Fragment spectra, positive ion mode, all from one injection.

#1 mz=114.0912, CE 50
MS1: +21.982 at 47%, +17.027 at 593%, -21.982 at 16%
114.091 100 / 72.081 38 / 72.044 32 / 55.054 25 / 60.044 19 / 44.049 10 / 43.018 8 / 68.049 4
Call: Ion formula C6H12NO+; adduct and structure open. Confidence 0.99. Retention 6.0 min.
Annotated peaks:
  43.018: C2H3O+
  44.049: C2H6N+
  55.054: C4H7+
  60.044: C2H6NO+
  68.049: C4H6N+
  72.044: C3H6NO+
  72.081: C4H10N+
  114.091: C6H12NO+ (precursor)

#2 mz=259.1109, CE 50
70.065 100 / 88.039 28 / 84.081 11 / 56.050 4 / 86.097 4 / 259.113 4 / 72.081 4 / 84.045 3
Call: Ion C11H19N2O3S+; neutral C11H18N2O3S, RDBE 4; structure open. Retention 2.7 min.
Annotated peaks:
  56.050: C3H6N+
  70.065: C4H8N+
  84.081: C5H10N+
  88.039: C3H6NO2+
  259.113: C11H19N2O3S+ (precursor)

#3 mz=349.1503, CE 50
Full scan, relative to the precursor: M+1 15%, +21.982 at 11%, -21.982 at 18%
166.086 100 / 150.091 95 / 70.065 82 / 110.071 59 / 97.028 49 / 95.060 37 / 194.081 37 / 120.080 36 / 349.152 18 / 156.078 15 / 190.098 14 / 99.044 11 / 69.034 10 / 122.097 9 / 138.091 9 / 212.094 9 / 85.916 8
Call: Tentative composition C16H21N4O5+. Confidence 0.86. Retention 9.3 min.
Annotated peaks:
  69.034: C4H5O+
  70.065: C4H8N+
  95.060: C5H7N2+
  97.028: C5H5O2+
  99.044: C5H7O2+
  110.071: C5H8N3+
  120.080: C8H10N+
  122.097: C8H12N+
  138.091: C8H12NO+
  150.091: C9H12NO+
  166.086: C9H12NO2+
  190.098: C10H12N3O+
  194.081: C10H12NO3+
  349.152: C16H21N4O5+ (precursor)

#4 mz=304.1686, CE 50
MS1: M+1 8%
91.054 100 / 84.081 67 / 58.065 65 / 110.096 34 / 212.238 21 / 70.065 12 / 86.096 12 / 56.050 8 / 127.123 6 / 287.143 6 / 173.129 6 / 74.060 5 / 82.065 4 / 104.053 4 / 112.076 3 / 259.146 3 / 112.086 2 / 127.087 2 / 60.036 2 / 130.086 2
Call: Formula C13H25N3O3S ([M+H]+), rings plus double bonds: 3. No structure assigned. Retention 7.4 min.
Annotated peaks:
  56.050: C3H6N+
  58.065: C3H8N+
  70.065: C4H8N+
  74.060: C3H8NO+
  82.065: C5H8N+
  84.081: C5H10N+
  86.096: C5H12N+
  91.054: C7H7+
  110.096: C7H12N+
  127.123: C7H15N2+
  173.129: C8H17N2O2+
  287.143: C13H23N2O3S+

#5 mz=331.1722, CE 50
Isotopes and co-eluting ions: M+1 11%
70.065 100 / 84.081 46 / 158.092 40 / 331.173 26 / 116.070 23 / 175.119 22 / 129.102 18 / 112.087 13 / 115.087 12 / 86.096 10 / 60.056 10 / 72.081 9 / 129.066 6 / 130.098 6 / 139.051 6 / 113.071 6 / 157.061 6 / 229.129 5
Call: Level 3: related to the [M+H]+ ion of Pyroglutamylisoleucylarginine, CCC(C)C(NC(=O)C1CCC(=O)N1)C(=O)NC(CCCN=C(N)N)C(=O)O, with -C5H8 (-68.0626 Da). Likely C12H22N6O5, observed as [M+H]+. The scaffold is a hypothesis. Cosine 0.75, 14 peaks. Retention 9.7 min.
Annotated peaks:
  70.065: C4H8N+
  72.081: C4H10N+
  84.081: C5H10N+
  86.096: C5H12N+
  112.087: C5H10N3+
  113.071: C5H9N2O+
  115.087: C5H11N2O+
  116.070: C5H10NO2+
  129.066: C5H9N2O2+
  130.098: C5H12N3O+
  157.061: C6H9N2O3+
  158.092: C6H12N3O2+
  175.119: C6H15N4O2+
  331.173: C12H23N6O5+ (precursor)

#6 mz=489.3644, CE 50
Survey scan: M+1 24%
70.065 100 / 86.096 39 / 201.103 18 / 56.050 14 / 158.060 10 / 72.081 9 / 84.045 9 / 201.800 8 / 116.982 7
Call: Tentative composition C24H49N4O6+. This ion alone may not settle the call. Confidence 0.71. Retention 2.5 min.
Annotated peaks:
  56.050: C3H6N+
  70.065: C4H8N+
  72.081: C4H10N+
  84.045: C4H6NO+
  86.096: C5H12N+
  116.982: C3HO5+
  158.060: C10H8NO+
  201.103: C12H13N2O+

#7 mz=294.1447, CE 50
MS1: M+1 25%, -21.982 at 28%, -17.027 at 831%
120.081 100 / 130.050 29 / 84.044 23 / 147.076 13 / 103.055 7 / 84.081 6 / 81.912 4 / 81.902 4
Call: [M+H]+ of C14H19N3O4: Phe-Gln, NC(=O)CCC(NC(=O)C(N)Cc1ccccc1)C(=O)O, or an isomer much like it. Confidence 0.90. Retention 8.0 min.
Annotated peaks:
  84.044: C4H6NO+
  84.081: C5H10N+
  103.055: C8H7+
  120.081: C8H10N+
  130.050: C5H8NO3+
  147.076: C5H11N2O3+
Structure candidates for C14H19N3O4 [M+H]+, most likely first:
  Phe-Gln, NC(=O)CCC(NC(=O)C(N)Cc1ccccc1)C(=O)O: 0.90
  other: 0.10

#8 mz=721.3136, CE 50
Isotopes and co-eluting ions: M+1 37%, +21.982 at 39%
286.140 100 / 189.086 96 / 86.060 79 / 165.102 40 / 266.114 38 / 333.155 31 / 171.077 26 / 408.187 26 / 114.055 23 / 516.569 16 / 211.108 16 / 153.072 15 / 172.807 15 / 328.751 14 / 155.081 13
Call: Best formula C31H43F2N10O6P as [M+H]+; not identified further. Retention 9.6 min.
Annotated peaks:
  86.060: C4H8NO+
  114.055: C5H8NO2+
  155.081: C7H11N2O2+
  165.102: C9H13N2O+

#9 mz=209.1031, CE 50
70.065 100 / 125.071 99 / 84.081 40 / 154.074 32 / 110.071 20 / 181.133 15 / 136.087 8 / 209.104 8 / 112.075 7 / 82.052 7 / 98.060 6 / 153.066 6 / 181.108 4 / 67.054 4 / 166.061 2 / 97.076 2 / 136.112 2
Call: Ion formula C9H13N4O2+; adduct and structure open. Confidence 0.99. Retention 5.5 min.
Annotated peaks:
  67.054: C5H7+
  70.065: C4H8N+
  84.081: C5H10N+
  98.060: C5H8NO+
  110.071: C5H8N3+
  112.075: C6H10NO+
  125.071: C6H9N2O+
  136.087: C7H10N3+
  153.066: C7H9N2O2+
  154.074: C7H10N2O2+•
  181.108: C8H13N4O+
  209.104: C9H13N4O2+ (precursor)

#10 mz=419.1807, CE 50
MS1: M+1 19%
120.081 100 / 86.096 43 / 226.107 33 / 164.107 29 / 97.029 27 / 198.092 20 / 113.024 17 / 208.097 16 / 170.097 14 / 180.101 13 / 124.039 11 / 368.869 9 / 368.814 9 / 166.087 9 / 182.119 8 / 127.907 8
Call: Tentative composition C21H27N2O7+. Confidence 0.70. Retention 2.2 min.
Annotated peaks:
  86.096: C5H12N+
  97.029: C5H5O2+
  113.024: C5H5O3+
  120.081: C8H10N+
  124.039: C6H6NO2+
  164.107: C10H14NO+
  166.087: C9H12NO2+
  170.097: C12H12N+
  180.101: C10H14NO2+
  198.092: C13H12NO+
  208.097: C11H14NO3+
  226.107: C11H16NO4+

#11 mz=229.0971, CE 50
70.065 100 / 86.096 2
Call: Ion formula C13H13N2O2+; adduct and structure open. This ion alone may not settle the call. Confidence 0.92. Retention 3.6 min.
Annotated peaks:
  70.065: C4H8N+

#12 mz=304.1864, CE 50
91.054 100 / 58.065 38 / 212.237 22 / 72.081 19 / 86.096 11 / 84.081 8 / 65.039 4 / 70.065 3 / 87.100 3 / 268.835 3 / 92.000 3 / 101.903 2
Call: Ion formula C13H26N3O5+; adduct and structure open. This ion alone may not settle the call. Confidence 0.94. Retention 7.8 min.
Annotated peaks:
  58.065: C3H8N+
  65.039: C5H5+
  72.081: C4H10N+
  84.081: C5H10N+
  86.096: C5H12N+
  91.054: C7H7+

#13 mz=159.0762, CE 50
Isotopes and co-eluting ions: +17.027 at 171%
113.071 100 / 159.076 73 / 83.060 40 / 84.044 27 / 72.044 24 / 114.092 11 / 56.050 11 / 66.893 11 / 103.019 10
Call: C6H10N2O3, [M+H]+: 5-hydroxyectoine or an isomer (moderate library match). CC1=NC(C(=O)O)C(O)CN1. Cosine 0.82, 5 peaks. Retention 9.2 min.
Annotated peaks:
  56.050: C3H6N+
  72.044: C3H6NO+
  83.060: C4H7N2+
  84.044: C4H6NO+
  113.071: C5H9N2O+
  159.076: C6H11N2O3+ (precursor)

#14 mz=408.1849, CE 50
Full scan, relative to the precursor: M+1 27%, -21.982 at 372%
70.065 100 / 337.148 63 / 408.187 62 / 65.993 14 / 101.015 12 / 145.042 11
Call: Ion formula C16H27N5NaO6+; adduct and structure open. This ion alone may not settle the call. Confidence 0.93. Retention 9.5 min.
Annotated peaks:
  70.065: C4H8N+
  337.148: C13H22N4NaO5+
  408.187: C16H27N5NaO6+ (precursor)

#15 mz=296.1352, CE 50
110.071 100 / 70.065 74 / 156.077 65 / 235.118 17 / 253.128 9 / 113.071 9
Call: Ion C12H18N5O4+, likely [M+H]+ of C12H17N5O4; structure open. Confidence 0.97. Retention 8.8 min.
Annotated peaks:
  70.065: C4H8N+
  110.071: C5H8N3+
  113.071: C5H9N2O+
  156.077: C6H10N3O2+
  235.118: C11H15N4O2+
Structure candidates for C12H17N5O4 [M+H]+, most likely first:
  NC(=O)N1CCCC1C(=O)NC(Cc1cnc[nH]1)C(=O)O (in silico): 0.14
  other: 0.86

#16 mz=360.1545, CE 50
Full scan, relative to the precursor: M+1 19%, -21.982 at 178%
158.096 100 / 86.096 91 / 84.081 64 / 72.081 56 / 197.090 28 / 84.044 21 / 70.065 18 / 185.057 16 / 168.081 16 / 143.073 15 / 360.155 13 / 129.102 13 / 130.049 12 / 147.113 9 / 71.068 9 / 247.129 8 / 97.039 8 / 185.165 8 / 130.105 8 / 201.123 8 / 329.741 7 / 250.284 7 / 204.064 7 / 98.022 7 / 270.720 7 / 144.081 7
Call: Ion C18H22N3O5+, likely [M+H]+ of C18H21N3O5; structure open. Confidence 0.94. Retention 7.3 min.
Annotated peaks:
  70.065: C4H8N+
  72.081: C4H10N+
  84.044: C4H6NO+
  84.081: C5H10N+
  86.096: C5H12N+
  97.039: C4H5N2O+
  129.102: C6H13N2O+
  130.049: C5H8NO3+
  143.073: C10H9N+•
  144.081: C10H10N+
  147.113: C6H15N2O2+
  158.096: C11H12N+
  168.081: C12H10N+
  201.123: C9H17N2O3+
  360.155: C18H22N3O5+ (precursor)
Structure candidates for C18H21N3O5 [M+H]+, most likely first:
  CC1NC(C(=O)NC(CCC(=O)O)C(=O)O)Cc2c1[nH]c1ccccc21 (in silico): 0.15
  other: 0.85

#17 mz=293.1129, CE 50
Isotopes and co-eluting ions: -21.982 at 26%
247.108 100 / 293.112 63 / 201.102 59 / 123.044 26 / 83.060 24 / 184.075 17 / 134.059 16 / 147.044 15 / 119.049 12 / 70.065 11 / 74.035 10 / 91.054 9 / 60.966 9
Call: Ion C14H17N2O5+, likely [M+H]+ of C14H16N2O5; structure open. Class: Carboxylic acids and derivatives. Confidence 0.84. Retention 9.7 min.
Annotated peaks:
  70.065: C4H8N+
  83.060: C4H7N2+
  91.054: C7H7+
  119.049: C8H7O+
  123.044: C7H7O2+
  134.059: C8H8NO+
  147.044: C9H7O2+
  184.075: C12H10NO+
  201.102: C12H13N2O+
  247.108: C13H15N2O3+
  293.112: C14H17N2O5+ (precursor)

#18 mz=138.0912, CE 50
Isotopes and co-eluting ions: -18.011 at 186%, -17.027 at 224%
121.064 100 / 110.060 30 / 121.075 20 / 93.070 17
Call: Ion formula C8H12NO+; adduct and structure open. May be an in-source fragment. Confidence 1.00. Retention 3.6 min.
Annotated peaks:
  93.070: C7H9+
  110.060: C6H8NO+
  121.064: C8H9O+

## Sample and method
Sample origin: Escherichia coli
Acquired on: Thermo Orbitrap Exploris 240
Material: culture supernatant
Strain: clinical isolate
Time: 4 h
Dose: 4x MIC
Data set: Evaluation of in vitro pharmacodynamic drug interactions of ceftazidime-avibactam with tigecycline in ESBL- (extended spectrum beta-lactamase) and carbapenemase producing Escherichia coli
